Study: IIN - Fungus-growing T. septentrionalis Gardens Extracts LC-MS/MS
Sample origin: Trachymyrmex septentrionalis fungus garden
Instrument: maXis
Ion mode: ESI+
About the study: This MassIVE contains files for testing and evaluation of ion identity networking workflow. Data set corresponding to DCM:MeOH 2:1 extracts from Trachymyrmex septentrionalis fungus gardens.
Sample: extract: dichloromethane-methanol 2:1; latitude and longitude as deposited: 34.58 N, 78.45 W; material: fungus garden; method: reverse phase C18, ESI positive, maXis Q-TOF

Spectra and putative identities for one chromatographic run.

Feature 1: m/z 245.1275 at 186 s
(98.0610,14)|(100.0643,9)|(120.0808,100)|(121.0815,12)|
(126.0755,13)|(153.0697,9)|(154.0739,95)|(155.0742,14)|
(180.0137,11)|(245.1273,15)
Ion C14H17N2O2+, likely [M+H]+ of C14H16N2O2; structure open. Likely class: Carboxylic acids and derivatives.
Peak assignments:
  m/z 245.1273 C14H17N2O2+ (precursor)
  m/z 153.0697 C12H9+
  m/z 120.0808 C8H10N+
  m/z 98.0610 C5H8NO+
Chance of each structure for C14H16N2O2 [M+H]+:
  cyclo(L-Phe-D-Pro), O=C1NC(Cc2ccccc2)C(=O)N2CCCC12: 0.34
  something else: 0.66

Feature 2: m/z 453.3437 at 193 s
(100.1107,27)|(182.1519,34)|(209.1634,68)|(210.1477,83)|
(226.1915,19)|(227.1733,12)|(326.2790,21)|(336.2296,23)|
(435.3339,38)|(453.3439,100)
The ion is C24H45N4O4+. Likely class: Lactams.
Peak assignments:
  m/z 453.3439 C24H45N4O4+ (precursor)
  m/z 435.3339 C24H43N4O3+
  m/z 336.2296 C18H30N3O3+
  m/z 326.2790 C18H36N3O2+
  m/z 227.1733 C12H23N2O2+
  m/z 226.1915 C12H24N3O+
  m/z 210.1477 C12H20NO2+
  m/z 209.1634 C12H21N2O+
  m/z 100.1107 C6H14N+

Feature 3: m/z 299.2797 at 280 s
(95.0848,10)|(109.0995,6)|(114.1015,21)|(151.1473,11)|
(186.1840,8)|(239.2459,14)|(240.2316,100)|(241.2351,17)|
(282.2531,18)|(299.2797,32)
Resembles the [M+H]+ spectrum of 1-(4-aminobutyl)guanidine dodecanoic acid (CCCCCCCCCCCC(=O)NCCCCN=C(N)N, m/z 313.2962); the precursor differs by -CH2. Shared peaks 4, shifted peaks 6. Likely C16H34N4O, observed as [M+H]+. Suggests one CH2 fewer (demethylated form or lower homolog). The scaffold is a hypothesis.
Peak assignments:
  m/z 299.2797 C16H35N4O+ (precursor)
  m/z 282.2531 C16H32N3O+
  m/z 240.2316 C15H30NO+
  m/z 114.1015 C5H12N3+
  m/z 95.0848 C7H11+

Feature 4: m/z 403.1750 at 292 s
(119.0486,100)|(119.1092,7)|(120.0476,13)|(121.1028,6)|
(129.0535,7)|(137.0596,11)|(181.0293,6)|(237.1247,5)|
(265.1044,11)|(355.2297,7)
The ion is C22H27O7+.
Peak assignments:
  m/z 137.0596 C8H9O2+
  m/z 129.0535 C6H9O3+
  m/z 119.0486 C8H7O+

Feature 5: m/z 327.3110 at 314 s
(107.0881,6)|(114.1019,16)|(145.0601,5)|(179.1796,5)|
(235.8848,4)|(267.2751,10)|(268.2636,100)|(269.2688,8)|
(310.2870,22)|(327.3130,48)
Ion C18H39N4O+, likely [M+H]+ of C18H38N4O; structure open.
Peak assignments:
  m/z 327.3130 C18H39N4O+ (precursor)
  m/z 310.2870 C18H36N3O+
  m/z 268.2636 C17H34NO+
  m/z 179.1796 C13H23+
  m/z 114.1019 C5H12N3+
Chance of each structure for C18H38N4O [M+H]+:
  N-[4-(diaminomethylideneamino)butyl]tridecanamide, CCCCCCCCCCCCC(=O)NCCCCNC(=N)N (in silico): 0.11
  something else: 0.89

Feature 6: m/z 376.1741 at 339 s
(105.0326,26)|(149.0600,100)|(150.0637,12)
C20H22O6, seen as [M+NH4]+; assigned to Triethylene glycol dibenzoate, O=C(OCCOCCOCCOC(=O)c1ccccc1)c1ccccc1.
Peak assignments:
  m/z 149.0600 C9H9O2+ (*CCOC(=O)c1ccccc1)
  m/z 105.0326 C7H5O+ benzoyl
Chance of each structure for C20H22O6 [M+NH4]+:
  Triethylene glycol dibenzoate, O=C(OCCOCCOCCOC(=O)c1ccccc1)c1ccccc1: 0.97
  something else: 0.03

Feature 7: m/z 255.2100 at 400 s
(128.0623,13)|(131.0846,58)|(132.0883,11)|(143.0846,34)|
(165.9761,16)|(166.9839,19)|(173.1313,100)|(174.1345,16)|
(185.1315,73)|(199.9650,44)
The ion is C19H27+.
Peak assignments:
  m/z 185.1315 C14H17+
  m/z 173.1313 C13H17+
  m/z 143.0846 C11H11+
  m/z 131.0846 C10H11+
Chance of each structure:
  18-Norabieta-8,11,13-trien-4-ol, CC(C)c1ccc2c(c1)CCC1C(C)(O)CCCC21C as [M+H-H2O]+: 0.31
  CC1=CCCC2(C)c3ccc(C(C)C)cc3CCC12 as [M+H]+ (in silico): 0.06
  CC1=CCC2(C)c3ccc(C(C)C)cc3CCC2C1 as [M+H]+: 0.04
  something else: 0.59

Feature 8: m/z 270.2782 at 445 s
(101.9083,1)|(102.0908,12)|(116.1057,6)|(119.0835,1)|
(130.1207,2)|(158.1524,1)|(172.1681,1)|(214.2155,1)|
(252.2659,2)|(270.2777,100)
Ion C17H36NO+, likely [M+H]+ of C17H35NO; structure open.
Peak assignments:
  m/z 270.2777 C17H36NO+ (precursor)
  m/z 214.2155 C13H28NO+
  m/z 172.1681 C10H22NO+
  m/z 116.1057 C6H14NO+
  m/z 102.0908 C5H12NO+
Chance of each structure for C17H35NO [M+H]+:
  N,N-dimethylpentadecanamide, CCCCCCCCCCCCCCC(=O)N(C)C: 0.20
  something else: 0.80

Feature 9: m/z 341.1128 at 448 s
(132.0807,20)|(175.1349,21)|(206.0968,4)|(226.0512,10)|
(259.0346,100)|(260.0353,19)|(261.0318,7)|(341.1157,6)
Ion C19H21N2S2+, likely [M+H]+ of C19H20N2S2; structure open.
Peak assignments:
  m/z 341.1157 C19H21N2S2+ (precursor)
  m/z 259.0346 C13H11N2S2+
  m/z 206.0968 C15H12N+
  m/z 132.0807 C9H10N+

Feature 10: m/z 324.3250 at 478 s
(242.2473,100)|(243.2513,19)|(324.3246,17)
Ion C21H42NO+, likely [M+H]+ of C21H41NO; structure open.
Peak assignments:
  m/z 324.3246 C21H42NO+ (precursor)
  m/z 242.2473 C15H32NO+
Chance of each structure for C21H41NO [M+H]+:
  CCCCCCCCCCCCCCC(=O)NC1CCCCC1 (in silico): 0.23
  something else: 0.77

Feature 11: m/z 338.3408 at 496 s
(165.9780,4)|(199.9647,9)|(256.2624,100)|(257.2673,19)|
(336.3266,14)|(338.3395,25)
Ion C22H44NO+, likely [M+H]+ of C22H43NO; structure open.
Peak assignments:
  m/z 338.3395 C22H44NO+ (precursor)
  m/z 256.2624 C16H34NO+
Chance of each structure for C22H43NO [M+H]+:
  N-cyclohexylhexadecanamide, CCCCCCCCCCCCCCCC(=O)NC1CCCCC1: 0.53
  something else: 0.47

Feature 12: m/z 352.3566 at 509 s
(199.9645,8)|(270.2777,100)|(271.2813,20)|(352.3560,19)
Ion C23H46NO+, likely [M+H]+ of C23H45NO; structure open.
Peak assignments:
  m/z 352.3560 C23H46NO+ (precursor)
  m/z 270.2777 C17H36NO+
Chance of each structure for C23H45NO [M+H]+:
  N-cyclohexylheptadecanamide, CCCCCCCCCCCCCCCCC(=O)NC1CCCCC1: 0.25
  CCCCCCCCCCCCCCCC(=O)N(C)C1CCCCC1 (in silico): 0.04
  something else: 0.71

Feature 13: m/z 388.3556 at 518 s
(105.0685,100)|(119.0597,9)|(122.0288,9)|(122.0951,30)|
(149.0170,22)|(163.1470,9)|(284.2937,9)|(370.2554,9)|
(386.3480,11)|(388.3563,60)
Ion C26H46NO+, likely [M+H]+ of C26H45NO; structure open.
Peak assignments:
  m/z 388.3563 C26H46NO+ (precursor)
  m/z 284.2937 C18H38NO+
  m/z 163.1470 C12H19+
  m/z 122.0951 C8H12N+
  m/z 105.0685 C8H9+
Chance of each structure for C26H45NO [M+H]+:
  N-(2-phenylethyl)octadecanamide, CCCCCCCCCCCCCCCCCC(=O)NCCc1ccccc1 (in silico): 0.15
  N-(1-phenylethyl)octadecanamide, CCCCCCCCCCCCCCCCCC(=O)NC(C)c1ccccc1: 0.09
  something else: 0.76

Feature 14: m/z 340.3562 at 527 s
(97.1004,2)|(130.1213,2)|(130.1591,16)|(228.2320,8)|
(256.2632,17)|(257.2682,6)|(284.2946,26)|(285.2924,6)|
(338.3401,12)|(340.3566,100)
Ion C22H46NO+, likely [M+H]+ of C22H45NO; structure open.
Peak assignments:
  m/z 340.3566 C22H46NO+ (precursor)
  m/z 284.2946 C18H38NO+
  m/z 256.2632 C16H34NO+
  m/z 228.2320 C14H30NO+
  m/z 130.1591 C8H20N+
  m/z 130.1213 C7H16NO+
  m/z 97.1004 C7H13+
Chance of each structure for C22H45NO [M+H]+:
  N,N-dibutyltetradecanamide, CCCCCCCCCCCCCC(=O)N(CCCC)CCCC: 0.30
  something else: 0.70

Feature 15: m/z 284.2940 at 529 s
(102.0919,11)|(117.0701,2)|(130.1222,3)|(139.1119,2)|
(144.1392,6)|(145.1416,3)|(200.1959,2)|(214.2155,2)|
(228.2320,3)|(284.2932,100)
Ion C18H38NO+, likely [M+H]+ of C18H37NO; structure open.
Peak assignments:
  m/z 284.2932 C18H38NO+ (precursor)
  m/z 228.2320 C14H30NO+
  m/z 214.2155 C13H28NO+
  m/z 144.1392 C8H18NO+
  m/z 139.1119 C9H15O+
  m/z 130.1222 C7H16NO+
  m/z 102.0919 C5H12NO+
Chance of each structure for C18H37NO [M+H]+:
  Dodecanamide, N-hexyl-, CCCCCCCCCCCC(=O)NCCCCCC: 0.17
  N-butyltetradecanamide, CCCCCCCCCCCCCC(=O)NCCCC: 0.06
  N-tridecylpentanamide, CCCCCCCCCCCCCNC(=O)CCCC: 0.06
  N-decyloctanamide, CCCCCCCCCCNC(=O)CCCCCCC: 0.04
  something else: 0.67

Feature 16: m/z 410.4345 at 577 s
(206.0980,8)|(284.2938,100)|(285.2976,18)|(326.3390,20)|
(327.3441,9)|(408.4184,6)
Ion C27H56NO+, likely [M+H]+ of C27H55NO; structure open.
Peak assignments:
  m/z 326.3390 C21H44NO+
  m/z 284.2938 C18H38NO+
Chance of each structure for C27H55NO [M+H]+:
  N-nonyloctadecanamide, CCCCCCCCCCCCCCCCCC(=O)NCCCCCCCCC: 0.14
  N-(7-methyloctyl)octadecanamide, CCCCCCCCCCCCCCCCCC(=O)NCCCCCCC(C)C: 0.04
  something else: 0.82

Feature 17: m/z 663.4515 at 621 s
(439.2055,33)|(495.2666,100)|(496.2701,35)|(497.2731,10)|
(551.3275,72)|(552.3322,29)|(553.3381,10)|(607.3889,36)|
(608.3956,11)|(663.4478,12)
Level 2: Tris(2,4-di-tert-butylphenyl)phosphate | C42H63O4P | [M+H]+ | CC(C)(C)c1ccc(OP(=O)(Oc2ccc(C(C)(C)C)cc2C(C)(C)C)Oc2ccc(C(C)(C)C)cc2C(C)(C)C)c(C(C)(C)C)c1.
Peak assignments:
  m/z 663.4478 C42H64O4P+ (precursor)
  m/z 607.3889 C38H56O4P+
  m/z 551.3275 C34H48O4P+
  m/z 495.2666 C30H40O4P+
  m/z 439.2055 C26H32O4P+
